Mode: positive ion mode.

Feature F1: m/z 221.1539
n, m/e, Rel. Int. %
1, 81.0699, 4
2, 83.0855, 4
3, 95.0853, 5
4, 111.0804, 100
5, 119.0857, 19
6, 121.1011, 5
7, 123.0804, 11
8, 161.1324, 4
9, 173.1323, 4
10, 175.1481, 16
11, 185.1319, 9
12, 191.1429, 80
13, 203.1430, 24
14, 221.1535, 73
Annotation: The ion is C14H21O2+. RT = 11.5 min.
Peak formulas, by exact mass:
- m/z 221.1535 precursor
- m/z 203.1430 C14H19O+ (H2O lost)
- m/z 191.1429 C13H19O+ (CH2O lost)
- m/z 185.1319 C14H17+ (2 H2O lost)
- m/z 175.1481 C13H19+ (CH2O2 lost)
- m/z 173.1323 C13H17+ (CH4O2 lost)
- m/z 161.1324 C12H17+ (C2H4O2 lost)
- m/z 123.0804 C8H11O+ (C6H10O lost)
- m/z 121.1011 C9H13+
- m/z 119.0857 C9H11+
- m/z 111.0804 C7H11O+
- m/z 95.0853 C7H11+
- m/z 83.0855 C6H11+
- m/z 81.0699 C6H9+

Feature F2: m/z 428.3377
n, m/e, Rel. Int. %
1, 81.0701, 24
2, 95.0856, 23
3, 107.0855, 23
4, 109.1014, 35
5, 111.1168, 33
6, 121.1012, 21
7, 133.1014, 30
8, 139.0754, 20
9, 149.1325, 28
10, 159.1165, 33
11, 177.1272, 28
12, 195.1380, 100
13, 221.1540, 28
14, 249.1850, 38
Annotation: Best ion formula, uncertain: C24H46NO5+. Another ion of the same compound would help confirm this. RT = 11.5 min.
Peak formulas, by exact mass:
- m/z 221.1540 C14H21O2+
- m/z 195.1380 C12H19O2+
- m/z 177.1272 C12H17O+
- m/z 159.1165 C12H15+
- m/z 149.1325 C11H17+
- m/z 139.0754 C8H11O2+
- m/z 133.1014 C10H13+
- m/z 121.1012 C9H13+
- m/z 111.1168 C8H15+
- m/z 109.1014 C8H13+
- m/z 107.0855 C8H11+
- m/z 95.0856 C7H11+
- m/z 81.0701 C6H9+

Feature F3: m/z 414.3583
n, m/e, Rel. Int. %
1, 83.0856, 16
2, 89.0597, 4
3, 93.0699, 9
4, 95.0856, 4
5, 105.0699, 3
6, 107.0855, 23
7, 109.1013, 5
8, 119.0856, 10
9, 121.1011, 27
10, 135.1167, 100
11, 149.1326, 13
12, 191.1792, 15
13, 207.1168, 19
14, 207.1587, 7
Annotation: Best ion formula, uncertain: C24H48NO4+. RT = 11.6 min.
Peak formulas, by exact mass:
- m/z 207.1587 C10H23O4+
- m/z 191.1792 C14H23+
- m/z 149.1326 C11H17+
- m/z 135.1167 C10H15+
- m/z 121.1011 C9H13+
- m/z 119.0856 C9H11+
- m/z 109.1013 C8H13+
- m/z 107.0855 C8H11+
- m/z 93.0699 C7H9+
- m/z 83.0856 C6H11+

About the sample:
Source given for the study: environmental samples
Instrument: Q Exactive
Preparation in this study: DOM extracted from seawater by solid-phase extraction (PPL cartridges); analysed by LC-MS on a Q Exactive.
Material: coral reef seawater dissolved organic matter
Method: Q Exactive LC-MS
Setting: coral reef
Extract: solid-phase extraction (PPL)
Project: DOM - Curacao Coral Reef
